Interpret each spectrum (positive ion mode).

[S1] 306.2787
	95.0856 [0.14] <C7H11+>
	99.0804 [0.06] <C6H11O+>
	109.1012 [0.22] <C8H13+ (C12H23NO lost)>
	113.0961 [0.10] <C7H13O+ (C13H23N lost)>
	123.1167 [0.06] <C9H15+ (C11H21NO lost)>
	124.1120 [0.04] <C8H14N+ (C12H22O lost)>
	127.1116 [0.44] <C8H15O+ (C12H21N lost)>
	137.1322 [0.04] <C10H17+ (C10H19NO lost)>
	138.1276 [0.06] <C9H16N+ (C11H20O lost)>
	141.1272 [0.06] <C9H17O+ (C11H19N lost)>
	152.1432 [0.05] <C10H18N+ (C10H18O lost)>
	155.1429 [0.15] <C10H19O+ (C10H17N lost)>
	166.1588 [0.08] <C11H20N+ (C9H16O lost)>
	180.1744 [0.26] <C12H22N+ (C8H14O lost)>
	190.1586 [0.05] <C13H20N+ (C7H16O lost)>
	204.1745 [0.04] <C14H22N+ (C6H14O lost)>
	208.1692 [0.07] <C13H22NO+ (C7H14 lost)>
	218.1899 [0.04] <C15H24N+ (C5H12O lost)>
	226.1800 [0.07]
	278.2838 [0.13] <C19H36N+ (CO lost)>
	288.2679 [0.16] <C20H34N+ (H2O lost)>
	306.2787 [1.00] <precursor>
Interpretation: The ion is C20H36NO+. It comes off at 22.0 min.

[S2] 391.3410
	93.0546 [0.40] <C3H9O3+>
	95.0855 [0.11] <C7H11+>
	97.1012 [0.32] <C7H13+>
	101.0597 [0.31] <C5H9O2+>
	103.0753 [0.06] <C5H11O2+>
	105.0545 [0.08] <C4H9O3+>
	109.1012 [0.17] <C8H13+>
	111.1169 [0.23] <C8H15+>
	113.0594 [0.07] <C6H9O2+>
	115.0753 [0.29] <C6H11O2+>
	119.0701 [0.24] <C5H11O3+>
	121.1012 [0.08] <C9H13+>
	123.1169 [0.15] <C9H15+>
	131.0701 [1.00] <C6H11O3+>
	133.0858 [0.38]
	137.0958 [0.07] <C9H13O+>
	137.1323 [0.07] <C10H17+>
	149.0232 [0.41]
	149.0807 [0.99] <C6H13O4+>
	151.1479 [0.06] <C11H19+>
	167.0912 [0.52] <C6H15O5+>
	335.2138 [0.12]
Interpretation: Likely formula C22H46O5 ([M+H]+, ion C22H47O5+). It comes off at 27.5 min.
Ranked candidates for C22H46O5 [M+H]+: 26% CC(C)CCCC(C)CCCC(C)CCCOCC(O)COCC(O)CO; 14% 3-(3-hexadecoxy-2-hydroxypropoxy)propane-1,2-diol, CCCCCCCCCCCCCCCCOCC(O)COCC(O)CO; 60% something else

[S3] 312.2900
	95.0856 [1.00] <C7H11+>
	97.1012 [0.55] <C7H13+>
	99.0804 [0.05] <C6H11O+>
	109.1012 [0.99] <C8H13+>
	111.1168 [0.26] <C8H15+>
	123.1168 [0.41] <C9H15+ (C10H23NO2 lost)>
	125.1324 [0.05] <C9H17+ (C10H21NO2 lost)>
	137.1322 [0.15] <C10H17+ (C9H21NO2 lost)>
	151.1480 [0.07] <C11H19+ (C8H19NO2 lost)>
	249.2574 [0.12] <C18H33+ (CH5NO2 lost)>
	255.2680 [0.19] <C17H35O+ (C2H3NO lost)>
	267.2679 [0.52] <C18H35O+ (CH3NO lost)>
	284.2945 [0.27] <C18H38NO+ (CO lost)>
	294.2794 [0.07] <C19H36NO+ (H2O lost)>
Interpretation: Likely formula C19H37NO2 ([M+H]+, ion C19H38NO2+). It comes off at 25.8 min.
Ranked candidates for C19H37NO2 [M+H]+: 15% CCCCCCCCCCCCCCCC(=O)CCNC=O (in silico); 3% N-formyloctadecanamide, CCCCCCCCCCCCCCCCCC(=O)NC=O; 82% something else

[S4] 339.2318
	149.0596 [0.18] <C9H9O2+ (C14H22 lost)>
	283.1690 [0.56] <C19H23O2+ (C4H8 lost)>
	339.2316 [1.00] <precursor>
Interpretation: Likely formula C23H30O2 ([M+H]+, ion C23H31O2+). Class: Benzene and substituted derivatives. It comes off at 24.8 min.
Ranked candidates for C23H30O2 [M+H]+: 12% CCOc1ccc(C(=O)c2cc(C(C)(C)C)cc(C(C)(C)C)c2)cc1 (in silico); 88% something else

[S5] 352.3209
	95.0856 [0.39] <C7H11+>
	97.1012 [0.07] <C7H13+>
	109.1012 [0.32] <C8H13+>
	121.1012 [0.06] <C9H13+>
	123.1168 [0.26] <C9H15+>
	127.1117 [0.06] <C8H15O+>
	135.1168 [0.06] <C10H15+>
	137.1323 [0.12] <C10H17+>
	141.1272 [0.08] <C9H17O+>
	142.1588 [0.28] <C9H20N+>
	149.1323 [0.05] <C11H17+>
	151.1479 [0.05] <C11H19+>
	156.1744 [0.05] <C10H22N+ (C12H20O2 lost)>
	161.1323 [0.07] <C12H17+ (C10H25NO2 lost)>
	195.1740 [0.06] <C13H23O+ (C9H19NO lost)>
	209.1896 [0.05] <C14H25O+ (C8H17NO lost)>
	210.1849 [0.07] <C13H24NO+ (C9H18O lost)>
	251.2002 [0.05] <C16H27O2+ (C6H15N lost)>
	299.2731 [0.06] <C22H35+ (2 H2O + NH3 lost)>
	317.2836 [0.19] <C22H37O+ (H2O + NH3 lost)>
	335.2942 [1.00] <C22H39O2+ (NH3 lost)>
	352.3208 [0.26] <precursor>
Interpretation: The ion is C22H42NO2+. It comes off at 21.8 min.

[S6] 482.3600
	103.0391 [0.06]
	104.1071 [1.00] <C5H14NO+>
	124.9998 [0.04] <C2H6O4P+>
	184.0732 [0.18] <C5H15NO4P+>
	482.3596 [0.44] <precursor>
Interpretation: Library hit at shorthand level: LPC O-16:0 | C24H52NO6P | [M+H]+. Alternative with the same formula: PC O-16:0. Class: ether lysophosphatidylcholine. It comes off at 21.9 min.

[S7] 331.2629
	159.0805 [0.02] <C11H11O+ (C11H24O lost)>
	177.0910 [0.02] <C11H13O2+ (C11H22 lost)>
	187.1115 [0.06] <C13H15O+ (C9H20O lost)>
	201.1272 [0.05] <C14H17O+ (C8H18O lost)>
	229.1585 [0.54] <C16H21O+ (C6H14O lost)>
	247.1693 [0.03] <C16H23O2+ (C6H12 lost)>
	331.2629 [1.00] <precursor>
Interpretation: The ion is C22H35O2+. It comes off at 27.7 min.

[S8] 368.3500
	95.0856 [0.01] <C7H11+>
	97.1012 [0.01] <C7H13+>
	109.1011 [0.01] <C8H13+>
	111.1169 [0.01] <C8H15+>
	114.0913 [0.01] <C6H12NO+>
	123.1171 [0.01] <C9H15+>
	154.1225 [0.01] <C9H16NO+>
	255.1384 [0.01]
	256.1421 [0.01]
	298.3102 [0.01] <C19H40NO+ (C4H6O lost)>
	309.2786 [0.05] <C20H37O2+ (C3H9N lost)>
	309.3145 [0.01] <C21H41O+ (C2H5NO lost)>
	310.3108 [0.02] <C20H40NO+ (C3H6O lost)>
	311.3137 [0.01]
	312.3260 [0.01] <C20H42NO+ (C3H4O lost)>
	319.3003 [0.01] <C22H39O+ (CH7NO lost)>
	326.3414 [0.12] <C21H44NO+ (C2H2O lost)>
	337.3101 [0.01] <C22H41O2+ (CH5N lost)>
	340.3569 [0.01] <C22H46NO+ (CO lost)>
	350.3413 [0.02] <C23H44NO+ (H2O lost)>
	355.3210 [0.01]
	368.3522 [1.00] <precursor>
Interpretation: Ion formula probably C23H46NO2+. It comes off at 25.4 min.

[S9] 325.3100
	95.0855 [0.14] <C7H11+>
	97.1012 [0.10] <C7H13+>
	99.0805 [0.02] <C6H11O+>
	107.0850 [0.02] <C8H11+>
	109.1011 [0.13] <C8H13+>
	111.1167 [0.07] <C8H15+>
	121.1012 [0.04] <C9H13+>
	123.1168 [0.12] <C9H15+>
	125.1321 [0.03] <C9H17+>
	135.1168 [0.04] <C10H15+ (C11H26O2 lost)>
	137.1321 [0.05] <C10H17+ (C11H24O2 lost)>
	139.1116 [0.03] <C9H15O+ (C12H26O lost)>
	149.1324 [0.04] <C11H17+ (C10H24O2 lost)>
	151.1480 [0.04] <C11H19+ (C10H22O2 lost)>
	163.1482 [0.04] <C12H19+ (C9H22O2 lost)>
	165.1635 [0.04] <C12H21+ (C9H20O2 lost)>
	177.1623 [0.02]
	179.1792 [0.02] <C13H23+ (C8H18O2 lost)>
	269.1307 [0.06]
	289.2886 [0.04] <C21H37+ (2 H2O lost)>
	307.3000 [0.05] <C21H39O+ (H2O lost)>
	325.3091 [1.00] <precursor>
Interpretation: Likely formula C21H40O2 ([M+H]+, ion C21H41O2+). It comes off at 26.6 min.

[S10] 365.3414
	95.0856 [0.36] <C7H11+>
	97.1013 [0.17] <C7H13+>
	99.0806 [0.07] <C6H11O+>
	107.0856 [0.07] <C8H11+>
	109.1012 [0.59] <C8H13+>
	111.1169 [0.18] <C8H15+>
	121.1012 [0.11] <C9H13+>
	123.1168 [1.00] <C9H15+>
	125.1324 [0.06] <C9H17+>
	135.1167 [0.10] <C10H15+>
	137.1324 [0.27] <C10H17+>
	139.1115 [0.06] <C9H15O+>
	149.1324 [0.13] <C11H17+>
	151.1480 [0.25] <C11H19+>
	163.1480 [0.10] <C12H19+>
	165.1636 [0.13] <C12H21+>
	177.1637 [0.07] <C13H21+ (C11H24O2 lost)>
	191.1794 [0.13] <C14H23+ (C10H22O2 lost)>
	205.1949 [0.07] <C15H25+ (C9H20O2 lost)>
	307.2996 [0.14] <C21H39O+ (C3H6O lost)>
	323.3309 [0.13] <C22H43O+ (C2H2O lost)>
	347.3386 [0.12]
Interpretation: Likely formula C24H44O2 ([M+H]+, ion C24H45O2+). It comes off at 27.2 min.

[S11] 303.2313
	135.0803 [0.02] <C9H11O+ (C11H20O lost)>
	149.0596 [0.11] <C9H9O2+ (C11H22 lost)>
	173.0958 [0.04] <C12H13O+ (C8H18O lost)>
	177.0907 [0.03] <C11H13O2+ (C9H18 lost)>
	191.1064 [0.04] <C12H15O2+ (C8H16 lost)>
	201.1271 [0.29] <C14H17O+ (C6H14O lost)>
	217.1585 [0.01] <C15H21O+ (C5H10O lost)>
	219.1377 [0.03] <C14H19O2+ (C6H12 lost)>
	233.1532 [0.02] <C15H21O2+ (C5H10 lost)>
	285.2211 [0.02] <C20H29O+ (H2O lost)>
	303.2316 [1.00] <precursor>
Interpretation: The ion is C20H31O2+. It comes off at 24.3 min.

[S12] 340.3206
	298.3101 [0.86] <C19H40NO+ (C2H2O lost)>
	312.3257 [0.76] <C20H42NO+ (CO lost)>
	340.3209 [1.00] <precursor>
Interpretation: The ion is C21H42NO2+. It comes off at 22.6 min.
Ranked candidates for C21H41NO2 [M+H]+: 10% N-acetyl-N-methyloctadecanamide, CCCCCCCCCCCCCCCCCC(=O)N(C)C(C)=O; 90% something else

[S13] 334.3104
	93.0700 [0.04] <C7H9+>
	95.0855 [0.09] <C7H11+>
	96.0809 [0.04] <C6H10N+>
	107.0854 [0.04] <C8H11+>
	109.1011 [0.07] <C8H13+>
	110.0964 [0.08] <C7H12N+>
	121.1009 [0.05] <C9H13+>
	123.1166 [0.03] <C9H15+>
	124.1120 [0.13] <C8H14N+>
	138.1276 [0.17] <C9H16N+ (C13H24O lost)>
	152.1432 [0.11] <C10H18N+ (C12H22O lost)>
	166.1588 [0.05] <C11H20N+ (C11H20O lost)>
	180.1743 [0.22] <C12H22N+ (C10H18O lost)>
	192.1744 [0.04] <C13H22N+ (C9H18O lost)>
	194.1900 [0.35] <C13H24N+ (C9H16O lost)>
	208.2055 [0.10] <C14H26N+ (C8H14O lost)>
	306.3151 [0.78] <C21H40N+ (CO lost)>
	316.2999 [0.05] <C22H38N+ (H2O lost)>
	334.3089 [1.00] <precursor>
Interpretation: The ion is C22H40NO+. It comes off at 25.9 min.

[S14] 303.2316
	95.0857 [0.02] <C7H11+>
	123.1169 [0.02] <C9H15+ (C11H16O2 lost)>
	135.0803 [0.06] <C9H11O+ (C11H20O lost)>
	149.0596 [0.38] <C9H9O2+ (C11H22 lost)>
	149.0961 [0.03] <C10H13O+ (C10H18O lost)>
	151.0752 [0.02] <C9H11O2+ (C11H20 lost)>
	173.0960 [0.02] <C12H13O+ (C8H18O lost)>
	175.1117 [0.03] <C12H15O+ (C8H16O lost)>
	177.0907 [0.07] <C11H13O2+ (C9H18 lost)>
	187.1114 [0.02] <C13H15O+ (C7H16O lost)>
	189.1272 [0.02] <C13H17O+ (C7H14O lost)>
	191.1064 [0.19] <C12H15O2+ (C8H16 lost)>
	201.1271 [0.11] <C14H17O+ (C6H14O lost)>
	203.1428 [0.02] <C14H19O+ (C6H12O lost)>
	205.1220 [0.02] <C13H17O2+ (C7H14 lost)>
	215.1427 [0.03] <C15H19O+ (C5H12O lost)>
	217.1583 [0.09] <C15H21O+ (C5H10O lost)>
	219.1377 [0.08] <C14H19O2+ (C6H12 lost)>
	229.1586 [0.02] <C16H21O+ (C4H10O lost)>
	233.1535 [0.06] <C15H21O2+ (C5H10 lost)>
	285.2212 [0.07] <C20H29O+ (H2O lost)>
	303.2319 [1.00] <precursor>
Interpretation: The ion is C20H31O2+. It comes off at 25.3 min.

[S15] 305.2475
	95.0857 [0.03] <C7H11+>
	107.0492 [0.04] <C7H7O+ (C13H26O lost)>
	109.1012 [0.05] <C8H13+ (C12H20O2 lost)>
	111.1169 [0.05] <C8H15+ (C12H18O2 lost)>
	133.0648 [0.03] <C9H9O+ (C11H24O lost)>
	135.0804 [0.38] <C9H11O+ (C11H22O lost)>
	147.0804 [0.04] <C10H11O+ (C10H22O lost)>
	149.0961 [0.28] <C10H13O+ (C10H20O lost)>
	151.0754 [0.28] <C9H11O2+ (C11H22 lost)>
	161.0960 [0.05] <C11H13O+ (C9H20O lost)>
	163.1116 [0.04] <C11H15O+ (C9H18O lost)>
	165.0909 [0.17] <C10H13O2+ (C10H20 lost)>
	165.1636 [0.04] <C12H21+ (C8H12O2 lost)>
	175.1117 [0.43] <C12H15O+ (C8H18O lost)>
	177.1274 [0.05] <C12H17O+ (C8H16O lost)>
	179.1066 [0.09] <C11H15O2+ (C9H18 lost)>
	189.1272 [0.05] <C13H17O+ (C7H16O lost)>
	203.1429 [0.14] <C14H19O+ (C6H14O lost)>
	217.1587 [0.04] <C15H21O+ (C5H12O lost)>
	231.1742 [0.03] <C16H23O+ (C4H10O lost)>
	287.2368 [0.04] <C20H31O+ (H2O lost)>
	305.2473 [1.00] <precursor>
Interpretation: The ion is C20H33O2+. It comes off at 27.1 min.

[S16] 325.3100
	95.0856 [0.90] <C7H11+>
	97.1012 [0.78] <C7H13+>
	109.1012 [1.00] <C8H13+>
	111.1167 [0.53] <C8H15+>
	121.1011 [0.22] <C9H13+>
	123.1169 [0.80] <C9H15+>
	125.1325 [0.18] <C9H17+>
	135.0803 [0.38]
	135.1166 [0.22] <C10H15+ (C11H26O2 lost)>
	137.1323 [0.46] <C10H17+ (C11H24O2 lost)>
	149.0601 [0.19]
	149.0958 [0.19]
	149.1324 [0.36] <C11H17+ (C10H24O2 lost)>
	151.1478 [0.27] <C11H19+ (C10H22O2 lost)>
	163.1115 [0.75]
	163.1480 [0.23] <C12H19+ (C9H22O2 lost)>
	165.1637 [0.18] <C12H21+ (C9H20O2 lost)>
	255.1378 [0.32]
	282.3154 [0.71]
	283.3187 [0.36]
	289.2896 [0.22] <C21H37+ (2 H2O lost)>
	307.2979 [0.38] <C21H39O+ (H2O lost)>
Interpretation: Likely formula C21H40O2 ([M+H]+, ion C21H41O2+). It comes off at 25.6 min.

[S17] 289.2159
	135.0803 [0.11] <C9H11O+ (C10H18O lost)>
	149.0596 [0.25] <C9H9O2+ (C10H20 lost)>
	149.0959 [0.04] <C10H13O+ (C9H16O lost)>
	163.1115 [0.03] <C11H15O+ (C8H14O lost)>
	173.0959 [0.03] <C12H13O+ (C7H16O lost)>
	177.0908 [0.12] <C11H13O2+ (C8H16 lost)>
	187.1115 [0.04] <C13H15O+ (C6H14O lost)>
	191.1064 [0.63] <C12H15O2+ (C7H14 lost)>
	201.1271 [0.06] <C14H17O+ (C5H12O lost)>
	205.1219 [0.11] <C13H17O2+ (C6H12 lost)>
	215.1429 [0.05] <C15H19O+ (C4H10O lost)>
	219.1376 [0.08] <C14H19O2+ (C5H10 lost)>
	233.1535 [0.03] <C15H21O2+ (C4H8 lost)>
	271.2054 [0.07] <C19H27O+ (H2O lost)>
	289.2158 [1.00] <precursor>
Interpretation: The ion is C19H29O2+. It comes off at 21.3 min.

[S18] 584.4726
	97.1012 [0.07] <C7H13+>
	103.0390 [0.21] <C4H7O3+>
	111.1167 [0.04] <C8H15+>
	117.0909 [0.08] <C6H13O2+>
	133.0858 [1.00] <C6H13O3+>
	177.1118 [0.29] <C8H17O4+>
	285.2786 [0.04] <C18H37O2+>
	309.2784 [0.28] <C20H37O2+>
	310.2817 [0.05]
Interpretation: Likely formula C30H62O9 ([M+NH4]+, ion C30H66NO9+). Class: Organooxygen compounds. It comes off at 23.6 min.
Ranked candidates for C30H62O9 [M+NH4]+: 58% CCCCCCCCCCCCCCOCCOCCOCCOCCOCCOCCOCCOCCO; 42% something else

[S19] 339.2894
	95.0855 [0.50] <C7H11+>
	97.1011 [0.56] <C7H13+>
	107.0855 [0.21] <C8H11+>
	109.1011 [0.65] <C8H13+>
	111.1169 [0.46] <C8H15+>
	119.0855 [0.23] <C9H11+>
	121.1010 [0.30] <C9H13+>
	123.1167 [0.52] <C9H15+>
	125.0595 [0.43] <C7H9O2+>
	135.1164 [0.31] <C10H15+>
	137.1321 [0.38] <C10H17+>
	149.0595 [0.28]
	149.1321 [0.27] <C11H17+ (C10H22O3 lost)>
	151.1481 [0.24] <C11H19+ (C10H20O3 lost)>
	163.1115 [0.21] <C11H15O+ (C10H24O2 lost)>
	163.1480 [0.20] <C12H19+ (C9H20O3 lost)>
	177.1633 [0.19] <C13H21+ (C8H18O3 lost)>
	293.2838 [0.36] <C20H37O+ (CH2O2 lost)>
	304.3070 [0.30]
	321.2774 [0.21] <C21H37O2+ (H2O lost)>
	322.3184 [0.23]
	339.2885 [1.00] <precursor>
Interpretation: The ion is C21H39O3+. It comes off at 23.8 min.

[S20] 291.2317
	95.0856 [0.07] <C7H11+ (C12H20O2 lost)>
	107.0492 [0.02] <C7H7O+ (C12H24O lost)>
	109.1012 [0.06] <C8H13+ (C11H18O2 lost)>
	123.0805 [0.02] <C8H11O+ (C11H20O lost)>
	123.1168 [0.06] <C9H15+ (C10H16O2 lost)>
	125.1323 [0.03] <C9H17+ (C10H14O2 lost)>
	135.0804 [0.21] <C9H11O+ (C10H20O lost)>
	137.1322 [0.03] <C10H17+ (C9H14O2 lost)>
	147.0804 [0.04] <C10H11O+ (C9H20O lost)>
	149.0959 [0.05] <C10H13O+ (C9H18O lost)>
	151.0752 [0.14] <C9H11O2+ (C10H20 lost)>
	151.1480 [0.03] <C11H19+ (C8H12O2 lost)>
	161.0959 [0.11] <C11H13O+ (C8H18O lost)>
	163.1116 [0.02] <C11H15O+ (C8H16O lost)>
	165.0908 [0.16] <C10H13O2+ (C9H18 lost)>
	175.1116 [0.27] <C12H15O+ (C7H16O lost)>
	177.1273 [0.03] <C12H17O+ (C7H14O lost)>
	189.1271 [0.04] <C13H17O+ (C6H14O lost)>
	203.1427 [0.05] <C14H19O+ (C5H12O lost)>
	217.1583 [0.04] <C15H21O+ (C4H10O lost)>
	273.2211 [0.04] <C19H29O+ (H2O lost)>
	291.2314 [1.00] <precursor>
Interpretation: Likely formula C19H30O2 ([M+H]+, ion C19H31O2+). It comes off at 25.2 min.

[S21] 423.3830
	95.0857 [0.28] <C7H11+>
	97.1013 [0.21] <C7H13+>
	109.1013 [0.64] <C8H13+>
	111.0806 [0.13] <C7H11O+>
	111.1170 [0.19] <C8H15+>
	121.1013 [0.10] <C9H13+>
	123.1169 [0.44] <C9H15+>
	125.1327 [0.08] <C9H17+>
	135.1169 [0.09] <C10H15+>
	137.0963 [0.09] <C9H13O+>
	137.1325 [0.24] <C10H17+>
	139.1117 [0.10] <C9H15O+>
	149.1325 [0.13] <C11H17+>
	151.1482 [0.39] <C11H19+>
	163.1482 [0.17] <C12H19+>
	165.1638 [0.11] <C12H21+>
	177.1640 [0.11] <C13H21+>
	191.1794 [0.14] <C14H23+>
	205.1952 [0.08] <C15H25+>
	233.2263 [0.07] <C17H29+ (C10H22O3 lost)>
	387.3627 [0.19] <C27H47O+ (2 H2O lost)>
	405.3729 [1.00] <C27H49O2+ (H2O lost)>
Interpretation: The ion is C27H51O3+. It comes off at 26.0 min.

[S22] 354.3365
	95.0856 [0.09] <C7H11+>
	97.1012 [0.13] <C7H13+>
	103.0754 [0.27] <C5H11O2+>
	109.1012 [0.09] <C8H13+>
	111.1168 [0.10] <C8H15+>
	123.1168 [0.07] <C9H15+>
	125.1325 [0.04] <C9H17+>
	135.1167 [0.03] <C10H15+>
	137.1323 [0.04] <C10H17+>
	149.1323 [0.03] <C11H17+>
	151.1479 [0.02] <C11H19+>
	291.3042 [0.04] <C21H39+ (CH5NO2 lost)>
	298.2008 [0.05]
	298.3102 [0.04] <C19H40NO+ (C3H4O lost)>
	301.2885 [0.05] <C22H37+ (2 H2O + NH3 lost)>
	309.3150 [0.06] <C21H41O+ (CH3NO lost)>
	312.3258 [0.12] <C20H42NO+ (C2H2O lost)>
	319.2994 [0.11] <C22H39O+ (H2O + NH3 lost)>
	326.3413 [0.57] <C21H44NO+ (CO lost)>
	336.3232 [0.03]
	337.3095 [0.07] <C22H41O2+ (NH3 lost)>
	354.3368 [1.00] <precursor>
Interpretation: Likely formula C22H43NO2 ([M+H]+, ion C22H44NO2+). It comes off at 23.7 min.

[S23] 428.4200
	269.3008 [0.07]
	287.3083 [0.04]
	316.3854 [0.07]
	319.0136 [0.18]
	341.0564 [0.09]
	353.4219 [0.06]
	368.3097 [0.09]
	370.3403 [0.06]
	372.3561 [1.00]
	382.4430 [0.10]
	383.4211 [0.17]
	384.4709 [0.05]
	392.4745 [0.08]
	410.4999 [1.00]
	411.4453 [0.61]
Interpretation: Unknown. It comes off at 27.4 min.

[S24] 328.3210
	267.2680 [1.00] <C18H35O+ (C2H7NO lost)>
	300.2893 [0.06] <C18H38NO2+ (C2H4 lost)>
	310.3102 [0.08] <C20H40NO+ (H2O lost)>
	328.3212 [0.33] <precursor>
Interpretation: The ion is C20H42NO2+. It comes off at 24.4 min.

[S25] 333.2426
	97.1013 [0.12] <C7H13+>
	111.1168 [0.14] <C8H15+>
	135.0804 [0.15] <C9H11O+ (C12H22O2 lost)>
	149.0596 [0.71] <C9H9O2+ (C12H24O lost)>
	151.1480 [0.11] <C11H19+ (C10H14O3 lost)>
	179.0701 [0.14] <C10H11O3+ (C11H22 lost)>
	189.0908 [0.30] <C12H13O2+ (C9H20O lost)>
	189.1272 [0.14] <C13H17O+ (C8H16O2 lost)>
	193.0856 [0.26] <C11H13O3+ (C10H20 lost)>
	203.1064 [0.35] <C13H15O2+ (C8H18O lost)>
	203.1427 [0.21] <C14H19O+ (C7H14O2 lost)>
	207.1013 [0.30] <C12H15O3+ (C9H18 lost)>
	217.1221 [0.22] <C14H17O2+ (C7H16O lost)>
	221.1170 [0.15] <C13H17O3+ (C8H16 lost)>
	229.1584 [0.30] <C16H21O+ (C5H12O2 lost)>
	231.1377 [0.33] <C15H19O2+ (C6H14O lost)>
	245.1534 [0.17] <C16H21O2+ (C5H12O lost)>
	249.1484 [0.12] <C15H21O3+ (C6H12 lost)>
	287.2368 [0.15] <C20H31O+ (CH2O2 lost)>
	297.2210 [0.19] <C21H29O+ (2 H2O lost)>
	315.2316 [1.00] <C21H31O2+ (H2O lost)>
	333.2433 [0.67] <precursor>
Interpretation: The ion is C21H33O3+. It comes off at 21.6 min.

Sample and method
Organism: Homo sapiens
Mass spectrometer: LTQ Orbitrap Velos
Preparation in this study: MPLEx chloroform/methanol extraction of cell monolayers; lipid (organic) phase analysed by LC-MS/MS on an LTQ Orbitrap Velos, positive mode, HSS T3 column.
Sample metadata: time: 24 h; material: primary human airway epithelial cells; treatment: mock infection; method: lipidomics LC-MS/MS positive mode, HSS T3 column, LTQ Orbitrap Velos
Dataset: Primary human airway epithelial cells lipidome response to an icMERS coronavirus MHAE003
